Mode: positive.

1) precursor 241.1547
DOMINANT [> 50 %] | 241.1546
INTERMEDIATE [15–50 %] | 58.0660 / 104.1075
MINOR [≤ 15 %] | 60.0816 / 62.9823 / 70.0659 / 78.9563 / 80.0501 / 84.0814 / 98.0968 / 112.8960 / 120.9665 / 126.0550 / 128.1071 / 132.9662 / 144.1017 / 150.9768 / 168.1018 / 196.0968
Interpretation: Ion formula C12H21N2O3+; adduct and structure open. Collision energy 27.5.
Peak formulas, by exact mass: m/z 241.1546 C12H21N2O3+ precursor; m/z 196.0968 C10H14NO3+ loss of C2H7N; m/z 144.1017 C7H14NO2+ loss of C5H7NO; m/z 128.1071 C7H14NO+; m/z 104.1075 C5H14NO+; m/z 98.0968 C6H12N+; m/z 84.0814 C5H10N+; m/z 80.0501 C5H6N+; m/z 70.0659 C4H8N+; m/z 58.0660 C3H8N+

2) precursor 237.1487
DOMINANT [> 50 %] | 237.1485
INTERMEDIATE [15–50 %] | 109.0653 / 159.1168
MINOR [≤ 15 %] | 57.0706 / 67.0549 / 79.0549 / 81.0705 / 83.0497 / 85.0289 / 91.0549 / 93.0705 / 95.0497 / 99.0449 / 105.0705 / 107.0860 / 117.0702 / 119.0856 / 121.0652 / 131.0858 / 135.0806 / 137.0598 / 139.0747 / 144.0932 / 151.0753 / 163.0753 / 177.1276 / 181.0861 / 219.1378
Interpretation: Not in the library, but it fragments like Jasmonic acid (CCC=CCC1C(=O)CCC1CC(=O)O) offset by +26.0157 = +C2H2. So [M+H]+ of C14H20O3. Treat the relationship as a lead only. Collision energy 27.5.
Peak formulas, by exact mass: m/z 237.1485 C14H21O3+ precursor; m/z 181.0861 C10H13O3+ loss of C4H8; m/z 177.1276 C12H17O+ loss of C2H4O2; m/z 163.0753 C10H11O2+ loss of C4H10O; m/z 159.1168 C12H15+ loss of C2H6O3; m/z 151.0753 C9H11O2+ loss of C5H10O; m/z 139.0747 C8H11O2+ loss of C6H10O; m/z 137.0598 C8H9O2+; m/z 135.0806 C9H11O+; m/z 131.0858 C10H11+; m/z 121.0652 C8H9O+; m/z 119.0856 C9H11+; m/z 117.0702 C9H9+; m/z 109.0653 C7H9O+; m/z 107.0860 C8H11+; m/z 105.0705 C8H9+; m/z 99.0449 C5H7O2+; m/z 95.0497 C6H7O+; m/z 93.0705 C7H9+; m/z 91.0549 C7H7+; m/z 83.0497 C5H7O+; m/z 81.0705 C6H9+; m/z 79.0549 C6H7+; m/z 67.0549 C5H7+; m/z 57.0706 C4H9+

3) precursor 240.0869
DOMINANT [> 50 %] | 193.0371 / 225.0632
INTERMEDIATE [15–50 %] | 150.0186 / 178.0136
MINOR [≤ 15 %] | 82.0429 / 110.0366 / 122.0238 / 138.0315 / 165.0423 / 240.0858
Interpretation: Best formula C11H13NO5 as [M+H]+; not identified further. Collision energy 27.5.
Peak formulas, by exact mass: m/z 240.0858 C11H14NO5+ precursor; m/z 225.0632 C10H11NO5+•; m/z 193.0371 C9H7NO4+•; m/z 165.0423 C8H7NO3+•; m/z 150.0186 C7H4NO3+ loss of C4H10O2

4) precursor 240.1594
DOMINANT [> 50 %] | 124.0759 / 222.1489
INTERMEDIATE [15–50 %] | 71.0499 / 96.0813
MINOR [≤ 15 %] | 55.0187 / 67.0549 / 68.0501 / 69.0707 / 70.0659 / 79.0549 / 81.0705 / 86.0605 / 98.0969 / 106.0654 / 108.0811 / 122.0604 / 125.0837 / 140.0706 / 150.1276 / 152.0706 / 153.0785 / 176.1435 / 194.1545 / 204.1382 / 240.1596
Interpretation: Ion C13H22NO3+, likely [M+H]+ of C13H21NO3; structure open. Collision energy 27.5.
Peak formulas, by exact mass: m/z 240.1596 C13H22NO3+ precursor; m/z 222.1489 C13H20NO2+ loss of H2O; m/z 204.1382 C13H18NO+ loss of 2 H2O; m/z 194.1545 C12H20NO+ loss of CH2O2; m/z 150.1276 C10H16N+ loss of C3H6O3; m/z 140.0706 C7H10NO2+; m/z 124.0759 C7H10NO+; m/z 122.0604 C7H8NO+; m/z 108.0811 C7H10N+; m/z 106.0654 C7H8N+; m/z 98.0969 C6H12N+; m/z 96.0813 C6H10N+; m/z 71.0499 C4H7O+; m/z 70.0659 C4H8N+; m/z 69.0707 C5H9+; m/z 55.0187 C3H3O+

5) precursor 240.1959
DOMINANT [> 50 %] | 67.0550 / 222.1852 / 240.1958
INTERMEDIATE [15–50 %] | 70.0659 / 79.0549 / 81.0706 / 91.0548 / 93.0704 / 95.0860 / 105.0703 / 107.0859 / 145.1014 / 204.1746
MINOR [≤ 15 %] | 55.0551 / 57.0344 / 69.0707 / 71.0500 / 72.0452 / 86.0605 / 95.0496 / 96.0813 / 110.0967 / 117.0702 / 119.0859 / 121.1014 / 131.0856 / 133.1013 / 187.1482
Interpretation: Ion formula C14H26NO2+; adduct and structure open. Collision energy 27.5.
Peak formulas, by exact mass: m/z 240.1958 C14H26NO2+ precursor; m/z 222.1852 C14H24NO+ loss of H2O; m/z 204.1746 C14H22N+ loss of 2 H2O; m/z 187.1482 C14H19+ loss of 2 H2O + NH3; m/z 145.1014 C11H13+ loss of C3H13NO2; m/z 131.0856 C10H11+; m/z 121.1014 C9H13+; m/z 119.0859 C9H11+; m/z 117.0702 C9H9+; m/z 110.0967 C7H12N+; m/z 107.0859 C8H11+; m/z 105.0703 C8H9+; m/z 96.0813 C6H10N+; m/z 95.0860 C7H11+; m/z 95.0496 C6H7O+; m/z 93.0704 C7H9+; m/z 91.0548 C7H7+; m/z 86.0605 C4H8NO+; m/z 81.0706 C6H9+; m/z 79.0549 C6H7+; m/z 72.0452 C3H6NO+; m/z 71.0500 C4H7O+; m/z 70.0659 C4H8N+; m/z 69.0707 C5H9+; m/z 67.0550 C5H7+; m/z 57.0344 C3H5O+; m/z 55.0551 C4H7+

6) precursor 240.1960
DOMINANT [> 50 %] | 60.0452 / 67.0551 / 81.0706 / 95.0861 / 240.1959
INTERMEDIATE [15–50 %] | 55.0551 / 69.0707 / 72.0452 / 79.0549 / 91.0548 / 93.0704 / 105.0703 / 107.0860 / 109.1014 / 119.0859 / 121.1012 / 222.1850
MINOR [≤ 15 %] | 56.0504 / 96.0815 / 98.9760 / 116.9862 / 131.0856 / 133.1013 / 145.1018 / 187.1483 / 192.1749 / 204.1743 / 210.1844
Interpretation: Ion formula C14H26NO2+; adduct and structure open. Collision energy 27.5.
Peak formulas, by exact mass: m/z 240.1959 C14H26NO2+ precursor; m/z 222.1850 C14H24NO+ loss of H2O; m/z 204.1743 C14H22N+ loss of 2 H2O; m/z 192.1749 C13H22N+ loss of CH4O2; m/z 187.1483 C14H19+ loss of 2 H2O + NH3; m/z 145.1018 C11H13+ loss of C3H13NO2; m/z 131.0856 C10H11+; m/z 121.1012 C9H13+; m/z 119.0859 C9H11+; m/z 109.1014 C8H13+; m/z 107.0860 C8H11+; m/z 105.0703 C8H9+; m/z 96.0815 C6H10N+; m/z 95.0861 C7H11+; m/z 93.0704 C7H9+; m/z 91.0548 C7H7+; m/z 81.0706 C6H9+; m/z 79.0549 C6H7+; m/z 72.0452 C3H6NO+; m/z 69.0707 C5H9+; m/z 67.0551 C5H7+; m/z 60.0452 C2H6NO+; m/z 56.0504 C3H6N+; m/z 55.0551 C4H7+

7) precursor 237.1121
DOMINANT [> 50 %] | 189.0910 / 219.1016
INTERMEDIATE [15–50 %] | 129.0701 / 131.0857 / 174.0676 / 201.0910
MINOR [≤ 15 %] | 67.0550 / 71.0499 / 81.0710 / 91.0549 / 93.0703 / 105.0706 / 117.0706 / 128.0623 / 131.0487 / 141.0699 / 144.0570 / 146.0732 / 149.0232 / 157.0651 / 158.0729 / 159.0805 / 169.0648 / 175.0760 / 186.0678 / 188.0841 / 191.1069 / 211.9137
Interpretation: Ion C13H17O4+, likely [M+H]+ of C13H16O4; structure open. Collision energy 27.5.
Ranked candidates for C13H16O4 [M+H]+: COc1cc(C2OCC3COCC32)ccc1O: 0.11; 7,7-bis(hydroxymethyl)-3-methoxy-8H-naphthalen-2-ol, COc1cc2c(cc1O)CC(CO)(CO)C=C2: 0.03; other: 0.86
Peak formulas, by exact mass: m/z 219.1016 C13H15O3+ loss of H2O; m/z 201.0910 C13H13O2+ loss of 2 H2O; m/z 191.1069 C12H15O2+ loss of CH2O2; m/z 189.0910 C12H13O2+ loss of CH4O2; m/z 175.0760 C11H11O2+ loss of C2H6O2; m/z 174.0676 C11H10O2+•; m/z 169.0648 C12H9O+ loss of CH8O3; m/z 159.0805 C11H11O+ loss of C2H6O3; m/z 158.0729 C11H10O+•; m/z 157.0651 C11H9O+ loss of C2H8O3; m/z 149.0232 C8H5O3+ loss of C5H12O; m/z 141.0699 C11H9+ loss of C2H8O4; m/z 131.0857 C10H11+; m/z 129.0701 C10H9+; m/z 91.0549 C7H7+

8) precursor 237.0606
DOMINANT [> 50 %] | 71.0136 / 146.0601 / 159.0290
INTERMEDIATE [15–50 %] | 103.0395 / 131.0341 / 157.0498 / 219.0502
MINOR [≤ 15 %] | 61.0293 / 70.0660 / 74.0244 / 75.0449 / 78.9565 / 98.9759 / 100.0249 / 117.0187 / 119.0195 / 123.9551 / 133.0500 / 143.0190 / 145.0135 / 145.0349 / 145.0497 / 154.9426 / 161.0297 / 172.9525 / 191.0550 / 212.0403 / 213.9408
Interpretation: Ion C8H13O8+, likely [M+H]+ of C8H12O8; structure open. Collision energy 27.5.
Ranked candidates for C8H12O8 [M+H]+: COC(=O)C(O)C(O)(CC(=O)O)C(=O)OC: 0.10; other: 0.90
Peak formulas, by exact mass: m/z 219.0502 C8H11O7+ loss of H2O; m/z 191.0550 C7H11O6+ loss of CH2O2; m/z 159.0290 C6H7O5+ loss of C2H6O3; m/z 157.0498 C7H9O4+ loss of CH4O4; m/z 145.0497 C6H9O4+ loss of C2H4O4; m/z 145.0135 C5H5O5+ loss of C3H8O3; m/z 143.0190 C2H7O7+ loss of C6H6O; m/z 133.0500 C5H9O4+; m/z 131.0341 C5H7O4+; m/z 117.0187 C4H5O4+; m/z 103.0395 C4H7O3+; m/z 75.0449 C3H7O2+; m/z 71.0136 C3H3O2+; m/z 61.0293 C2H5O2+

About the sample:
Species named by the depositors: Sagittaria trifolia
MS platform: Q Exactive
Dataset: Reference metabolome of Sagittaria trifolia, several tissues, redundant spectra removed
